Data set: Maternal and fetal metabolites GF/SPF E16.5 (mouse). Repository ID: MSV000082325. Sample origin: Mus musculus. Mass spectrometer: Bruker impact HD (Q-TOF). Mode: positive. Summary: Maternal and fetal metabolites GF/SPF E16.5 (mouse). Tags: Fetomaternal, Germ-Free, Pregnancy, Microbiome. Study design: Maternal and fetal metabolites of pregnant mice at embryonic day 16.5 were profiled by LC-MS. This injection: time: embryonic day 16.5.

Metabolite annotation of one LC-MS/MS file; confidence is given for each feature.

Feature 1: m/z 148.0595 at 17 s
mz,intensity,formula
148.059,100,precursor
132.052,1,
131.051,3,
130.085,6,
130.049,70,C5H8NO3+
102.054,29,C4H8NO2+
101.069,2,
85.044,1,
85.027,1,
84.080,4,
84.044,56,C4H6NO+
75.092,1,
C5H9NO4, seen as [M+H]+; assigned to glutamic acid, NC(CCC(=O)O)C(=O)O. Class: Carboxylic acids and derivatives.
Possible structures for C5H9NO4 [M+H]+ (probability): glutamic acid, NC(CCC(=O)O)C(=O)O (0.93) | not listed (0.07)

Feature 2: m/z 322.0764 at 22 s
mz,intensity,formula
322.078,35,precursor
304.067,37,
287.059,17,
286.055,28,C11H12NO8+
276.072,29,C10H14NO8+
258.060,41,C10H12NO7+
240.053,33,
212.051,56,
194.044,100,C9H8NO4+
176.033,28,C9H6NO3+
148.061,28,
130.049,23,C5H8NO3+
102.053,18,
84.044,17,C4H6NO+
C11H16NO10+; most likely C11H15NO10 as [M+H]+. No structure assigned. Class: Carboxylic acids and derivatives.
Possible structures for C11H15NO10 [M+H]+ (probability): O=C(O)CCC(NC(=O)CC(O)(CC(=O)O)C(=O)O)C(=O)O (0.19) | O=C(O)CCC(NC(=O)C(O)(CC(=O)O)CC(=O)O)C(=O)O (0.06) | not listed (0.75)

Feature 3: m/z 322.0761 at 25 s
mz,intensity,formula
322.076,25,precursor
304.067,44,
286.055,38,C11H12NO8+
276.068,53,
258.061,65,C10H12NO7+
240.049,27,C10H10NO6+
212.056,100,C9H10NO5+
194.042,44,
184.068,15,
176.035,29,
174.039,34,C6H8NO5+
166.050,22,C8H8NO3+
130.050,32,C5H8NO3+
112.051,14,
C11H16NO10+; most likely C11H15NO10 as [M+H]+. No structure assigned. Class: Carboxylic acids and derivatives.
Possible structures for C11H15NO10 [M+H]+ (probability): O=C(O)CCC(NC(=O)CC(O)(CC(=O)O)C(=O)O)C(=O)O (0.18) | O=C(O)CCC(NC(=O)C(O)(CC(=O)O)CC(=O)O)C(=O)O (0.06) | not listed (0.76)

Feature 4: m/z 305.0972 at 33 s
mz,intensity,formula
276.065,15,
258.066,14,
243.047,21,
233.057,13,
231.040,22,
212.052,16,
179.047,20,
162.021,14,
158.040,13,
148.059,100,C5H10NO4+
130.049,91,C5H8NO3+
102.057,15,
88.038,25,
84.042,24,
C11H17N2O8+; most likely C11H16N2O8 as [M+H]+. No structure assigned. Class: Carboxylic acids and derivatives.
Possible structures for C11H16N2O8 [M+H]+ (probability): CC(=O)NC(CC(=O)NC(CCC(=O)O)C(=O)O)C(=O)O (0.39) | spaglumic acid, CC(=O)NC(CC(=O)O)C(=O)NC(CCC(=O)O)C(=O)O (0.18) | not listed (0.43)

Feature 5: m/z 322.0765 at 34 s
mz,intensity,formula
322.076,66,precursor
304.065,88,C11H14NO9+
286.055,91,C11H12NO8+
277.071,15,
276.069,98,C10H14NO8+
258.059,97,C10H12NO7+
240.050,47,C10H10NO6+
222.040,19,C10H8NO5+
212.054,88,C9H10NO5+
194.044,100,C9H8NO4+
166.050,16,C8H8NO3+
130.048,42,
102.055,19,C4H8NO2+
84.044,25,C4H6NO+
C11H16NO10+; most likely C11H15NO10 as [M+H]+. No structure assigned. Class: Carboxylic acids and derivatives.
Possible structures for C11H15NO10 [M+H]+ (probability): O=C(O)CCC(NC(=O)CC(O)(CC(=O)O)C(=O)O)C(=O)O (0.37) | O=C(O)CCC(NC(=O)C(O)(CC(=O)O)CC(=O)O)C(=O)O (0.11) | NC(CCC(=O)O)C(=O)OC(CC(=O)O)(CC(=O)O)C(=O)O (0.06) | not listed (0.46)

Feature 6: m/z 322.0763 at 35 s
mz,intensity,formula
322.076,48,precursor
304.065,67,C11H14NO9+
286.054,51,C11H12NO8+
277.073,15,
276.072,96,
259.061,16,
258.061,100,C10H12NO7+
240.051,31,
212.055,63,C9H10NO5+
194.043,65,C9H8NO4+
176.035,21,
174.040,15,
130.049,29,C5H8NO3+
84.043,27,C4H6NO+
C11H16NO10+; most likely C11H15NO10 as [M+H]+. No structure assigned. Class: Carboxylic acids and derivatives.
Possible structures for C11H15NO10 [M+H]+ (probability): O=C(O)CCC(NC(=O)CC(O)(CC(=O)O)C(=O)O)C(=O)O (0.37) | O=C(O)CCC(NC(=O)C(O)(CC(=O)O)CC(=O)O)C(=O)O (0.11) | NC(CCC(=O)O)C(=O)OC(CC(=O)O)(CC(=O)O)C(=O)O (0.06) | not listed (0.46)

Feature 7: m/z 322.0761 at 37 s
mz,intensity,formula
322.077,59,precursor
304.065,80,C11H14NO9+
286.054,60,C11H12NO8+
276.070,100,C10H14NO8+
258.059,77,C10H12NO7+
240.050,42,C10H10NO6+
222.040,21,
212.056,80,
194.044,83,C9H8NO4+
176.035,21,
174.038,18,C6H8NO5+
156.028,15,C6H6NO4+
130.050,41,C5H8NO3+
84.042,18,
C11H16NO10+; most likely C11H15NO10 as [M+H]+. No structure assigned. Class: Carboxylic acids and derivatives.
Possible structures for C11H15NO10 [M+H]+ (probability): O=C(O)CCC(NC(=O)CC(O)(CC(=O)O)C(=O)O)C(=O)O (0.37) | O=C(O)CCC(NC(=O)C(O)(CC(=O)O)CC(=O)O)C(=O)O (0.11) | NC(CCC(=O)O)C(=O)OC(CC(=O)O)(CC(=O)O)C(=O)O (0.06) | not listed (0.46)

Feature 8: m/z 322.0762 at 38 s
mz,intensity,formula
322.076,66,precursor
304.065,69,C11H14NO9+
286.054,77,C11H12NO8+
276.070,97,C10H14NO8+
259.062,13,
258.061,100,C10H12NO7+
240.049,42,C10H10NO6+
222.039,15,C10H8NO5+
212.055,70,C9H10NO5+
194.044,70,C9H8NO4+
176.032,25,
166.048,16,
130.048,32,
84.043,32,C4H6NO+
C11H16NO10+; most likely C11H15NO10 as [M+H]+. No structure assigned. Class: Carboxylic acids and derivatives.
Possible structures for C11H15NO10 [M+H]+ (probability): O=C(O)CCC(NC(=O)CC(O)(CC(=O)O)C(=O)O)C(=O)O (0.37) | O=C(O)CCC(NC(=O)C(O)(CC(=O)O)CC(=O)O)C(=O)O (0.11) | NC(CCC(=O)O)C(=O)OC(CC(=O)O)(CC(=O)O)C(=O)O (0.06) | not listed (0.46)

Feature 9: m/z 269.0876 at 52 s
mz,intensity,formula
269.086,2,precursor
250.023,1,
244.938,1,
215.956,1,
187.112,2,
185.983,1,
138.069,2,
138.047,5,
137.045,100,C5H5N4O+
136.062,46,C7H8N2O+•
133.100,2,
119.035,3,
104.908,1,
97.101,1,
C10H12N4O5, seen as [M+H]+; assigned to Inosine, O=c1nc[nH]c2c1ncn2C1OC(CO)C(O)C1O. Class: Purine nucleosides.
Possible structures for C10H12N4O5 [M+H]+ (probability): Inosine, O=c1nc[nH]c2c1ncn2C1OC(CO)C(O)C1O (0.91) | not listed (0.09)

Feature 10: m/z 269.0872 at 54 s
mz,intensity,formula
253.174,2,
245.996,2,
241.960,1,
241.074,1,
228.944,3,
167.918,1,
147.099,1,
144.013,1,
138.046,8,
137.045,100,C5H5N4O+
136.062,28,C7H8N2O+•
130.078,1,
127.050,1,
119.035,1,
C10H12N4O5, seen as [M+H]+; assigned to Inosine, O=c1nc[nH]c2c1ncn2C1OC(CO)C(O)C1O. Class: Purine nucleosides.
Possible structures for C10H12N4O5 [M+H]+ (probability): Inosine, O=c1nc[nH]c2c1ncn2C1OC(CO)C(O)C1O (0.91) | not listed (0.09)

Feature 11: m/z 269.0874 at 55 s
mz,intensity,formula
251.210,1,
245.949,1,
222.063,1,
203.994,1,
195.020,1,
187.024,2,
175.021,1,
161.986,1,
138.051,2,
137.045,100,C5H5N4O+
136.061,30,
133.046,1,
97.987,1,
95.046,1,
C10H12N4O5, seen as [M+H]+; assigned to Inosine, O=c1nc[nH]c2c1ncn2C1OC(CO)C(O)C1O. Class: Purine nucleosides.
Possible structures for C10H12N4O5 [M+H]+ (probability): Inosine, O=c1nc[nH]c2c1ncn2C1OC(CO)C(O)C1O (0.91) | not listed (0.09)

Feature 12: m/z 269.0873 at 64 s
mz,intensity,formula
269.086,1,precursor
199.041,1,
138.048,6,
137.045,100,C5H5N4O+
136.061,23,C4H10NO4+
C10H12N4O5, seen as [M+H]+; assigned to Inosine, O=c1nc[nH]c2c1ncn2C1OC(CO)C(O)C1O. Class: Purine nucleosides.
Possible structures for C10H12N4O5 [M+H]+ (probability): Inosine, O=c1nc[nH]c2c1ncn2C1OC(CO)C(O)C1O (0.91) | not listed (0.09)

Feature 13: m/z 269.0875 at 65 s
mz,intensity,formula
138.048,8,
137.045,100,C5H5N4O+
136.061,31,
119.033,2,
110.035,1,
C10H12N4O5, seen as [M+H]+; assigned to Inosine, O=c1nc[nH]c2c1ncn2C1OC(CO)C(O)C1O. Class: Purine nucleosides.
Possible structures for C10H12N4O5 [M+H]+ (probability): Inosine, O=c1nc[nH]c2c1ncn2C1OC(CO)C(O)C1O (0.91) | not listed (0.09)

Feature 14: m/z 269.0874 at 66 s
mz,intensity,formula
138.048,10,
137.045,100,C5H5N4O+
137.010,1,
136.061,35,
133.048,1,
119.037,2,
C10H12N4O5, seen as [M+H]+; assigned to Inosine, O=c1nc[nH]c2c1ncn2C1OC(CO)C(O)C1O. Class: Purine nucleosides.
Possible structures for C10H12N4O5 [M+H]+ (probability): Inosine, O=c1nc[nH]c2c1ncn2C1OC(CO)C(O)C1O (0.91) | not listed (0.09)

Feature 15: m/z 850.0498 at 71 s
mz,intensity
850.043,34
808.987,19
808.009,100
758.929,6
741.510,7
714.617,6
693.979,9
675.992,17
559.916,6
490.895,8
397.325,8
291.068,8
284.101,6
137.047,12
Not annotated.

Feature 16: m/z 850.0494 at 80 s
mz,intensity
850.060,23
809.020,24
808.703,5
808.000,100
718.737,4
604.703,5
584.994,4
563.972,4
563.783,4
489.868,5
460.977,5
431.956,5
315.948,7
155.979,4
No annotation.

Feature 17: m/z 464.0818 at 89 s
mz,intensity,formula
464.081,65,precursor
271.128,4,
266.922,3,
253.072,20,
252.073,100,
251.813,3,
234.063,12,C7H13N3O4P+
210.889,4,
206.066,4,C8H8N5O2+
206.017,3,
195.036,4,
192.053,9,C5H11N3O3P+
174.040,4,
162.073,4,
Level 3: C14H18N5O11P | [M+H]+ | 2-[[9-[(2S,3S,4R,5R)-3,4-dihydroxy-5-(phosphonooxymethyl)oxolan-2-yl]purin-6-yl]amino]butanedioic acid or isomer | O=C(O)CC(Nc1ncnc2c1ncn2C1OC(COP(=O)(O)O)C(O)C1O)C(=O)O. (Purine nucleotides)

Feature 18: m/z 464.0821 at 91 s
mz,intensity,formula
464.079,67,precursor
346.135,2,
254.083,4,
253.079,5,
253.041,3,
252.072,100,C9H10N5O4+
234.058,7,
206.061,2,
192.051,5,C7H6N5O2+
188.058,4,
163.078,3,
162.076,7,C6H12NO4+
148.060,3,
136.062,5,C5H6N5+
C14H18N5O11P, [M+H]+: 2-[[9-[(2S,3S,4R,5R)-3,4-dihydroxy-5-(phosphonooxymethyl)oxolan-2-yl]purin-6-yl]amino]butanedioic acid or an isomer (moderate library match). O=C(O)CC(Nc1ncnc2c1ncn2C1OC(COP(=O)(O)O)C(O)C1O)C(=O)O. Compound class: Purine nucleotides.

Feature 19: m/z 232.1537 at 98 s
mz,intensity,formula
232.154,100,precursor
204.908,2,
199.225,2,
190.983,2,
174.971,2,
173.080,14,C8H13O4+
152.078,2,
148.975,2,
132.955,2,
112.983,2,
95.081,2,
87.034,2,
86.030,2,
85.027,37,
acylcarnitine; CAR 4:0; C11H21NO4; [M+H]+. Branching and the place of the chain on the backbone are not determined.

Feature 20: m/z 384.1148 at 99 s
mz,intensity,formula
384.113,64,precursor
294.092,3,
253.076,9,
252.072,100,C9H10N5O4+
235.062,2,
234.061,15,C9H8N5O3+
206.064,5,C7H12NO6+
192.051,9,C7H6N5O2+
188.057,13,
162.076,18,
148.063,2,
136.061,11,C5H6N5+ protonated adenine
129.104,2,
121.050,2,
S-N6-succinyladenosine, C14H17N5O8, [M+H]+, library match (level 2). SMILES O=C(O)CC(Nc1ncnc2c1ncn2C1OC(CO)C(O)C1O)C(=O)O. Belongs to Nucleosides, nucleotides, and analogues / Purine nucleosides.

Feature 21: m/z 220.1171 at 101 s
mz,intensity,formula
220.117,100,precursor
203.111,1,
202.106,12,C9H16NO4+
184.096,10,C9H14NO3+
177.006,1,
142.085,3,C7H12NO2+
131.069,1,
124.073,2,
116.983,1,
116.033,3,C4H6NO3+
113.058,1,
103.076,1,
90.055,16,C3H8NO2+
85.065,1,C5H9O+
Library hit: pantothenic acid; C9H17NO5; [M+H]+; CC(C)(CO)C(O)C(=O)NCCC(=O)O. No standard was run, so an isomer is possible. Belongs to Organic oxygen compounds / Organooxygen compounds.

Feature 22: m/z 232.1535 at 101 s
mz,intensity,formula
232.153,100,precursor
192.978,1,
173.078,11,
144.100,3,C7H14NO2+
140.990,1,
99.043,1,
86.033,2,
85.028,24,C4H5O2+
The ion is C11H22NO4+. Class: Fatty Acyls.

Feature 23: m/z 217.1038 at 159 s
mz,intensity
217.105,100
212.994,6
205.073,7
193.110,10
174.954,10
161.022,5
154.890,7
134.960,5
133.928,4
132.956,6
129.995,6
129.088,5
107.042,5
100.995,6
Not annotated.

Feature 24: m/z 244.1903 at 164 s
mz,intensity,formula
228.937,6,
226.178,100,C13H24NO2+
198.189,12,
181.152,9,
172.073,6,
171.062,7,
163.159,18,
163.106,6,
156.172,8,
143.086,9,
129.063,6,
116.072,11,
115.051,5,
112.051,9,
The ion is C13H26NO3+.
Possible structures for C13H25NO3 [M+H]+ (probability): N-Undecanoylglycine, CCCCCCCCCCC(=O)NCC(=O)O (0.11) | not listed (0.89)

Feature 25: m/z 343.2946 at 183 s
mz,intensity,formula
327.207,6,
282.999,7,
273.106,7,
271.059,6,
263.009,7,
240.231,100,C15H30NO+
240.186,6,
229.014,8,
226.841,7,
222.948,5,
201.097,9,
187.963,5,
171.030,6,
125.094,8,
The ion is C19H39N2O3+. Class: Carboxylic acids and derivatives.

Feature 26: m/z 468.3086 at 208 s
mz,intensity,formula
468.307,48,precursor
465.291,4,
450.915,3,
450.298,4,
320.183,3,
285.252,2,
282.277,2,
263.996,3,
257.103,3,
254.067,3,
185.079,5,C9H13O4+
184.073,100,C5H15NO4P+
140.005,2,
124.998,6,
Lipid: LPC 14:0 (C22H46NO7P, [M+H]+).

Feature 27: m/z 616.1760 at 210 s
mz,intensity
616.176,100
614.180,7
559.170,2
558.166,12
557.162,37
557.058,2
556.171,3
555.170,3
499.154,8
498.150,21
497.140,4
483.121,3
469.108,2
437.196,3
No confident match or formula.

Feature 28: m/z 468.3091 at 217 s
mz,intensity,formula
468.308,100,precursor
423.953,2,
414.165,2,
396.984,2,
369.037,2,
287.031,2,
245.035,2,
210.953,2,
185.077,6,
184.072,39,C5H15NO4P+
124.999,3,C2H6O4P+
104.106,22,C5H14NO+
104.059,2,
80.950,2,
Lipid: LPC 14:0 (C22H46NO7P, [M+H]+). The spectrum gives chain length, not branching or attachment site.

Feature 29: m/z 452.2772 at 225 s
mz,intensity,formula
452.281,96,
450.221,9,
434.263,55,C21H41NO6P+
433.070,10,
432.912,10,
396.696,14,
388.890,11,
335.164,9,
312.255,23,
311.258,100,C19H35O3+
304.093,12,
264.022,14,
252.056,10,
224.054,10,
LPE 16:1, C21H42NO7P, [M+H]+; lysophosphatidylethanolamine by its class-specific fragments.

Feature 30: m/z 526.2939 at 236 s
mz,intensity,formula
526.295,29,precursor
524.276,9,
508.281,3,
387.279,4,
386.435,3,
386.277,29,
385.273,100,C25H37O3+
203.148,3,
147.120,3,
145.097,4,
141.074,4,
119.085,7,C9H11+
95.084,5,
79.053,4,C6H7+
Fragments are those of a lysophosphatidylethanolamine. Mass fits LPE 22:6, C27H44NO7P, as [M+H]+. The chain is known only by its carbons and double bonds.

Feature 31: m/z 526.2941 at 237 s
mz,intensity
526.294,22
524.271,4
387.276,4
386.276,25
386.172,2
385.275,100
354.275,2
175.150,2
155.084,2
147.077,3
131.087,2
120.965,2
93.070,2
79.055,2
lysophosphatidylethanolamine; LPE 22:6; C27H44NO7P; [M+H]+.

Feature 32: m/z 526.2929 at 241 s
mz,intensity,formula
526.292,100,precursor
524.269,8,
509.281,5,
508.283,23,
481.236,6,
387.284,3,
386.275,9,
385.274,32,C25H37O3+
354.282,4,
293.223,4,C15H34O3P+
216.060,3,
173.022,8,
131.084,8,C10H11+
98.983,3,H4O4P+
Level 3: LPE 22:6 | C27H44NO7P | [M+H]+. Double-bond position and branching are not determined.

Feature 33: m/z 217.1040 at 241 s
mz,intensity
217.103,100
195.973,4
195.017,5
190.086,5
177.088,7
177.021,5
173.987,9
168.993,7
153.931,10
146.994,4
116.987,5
No confident match or formula.
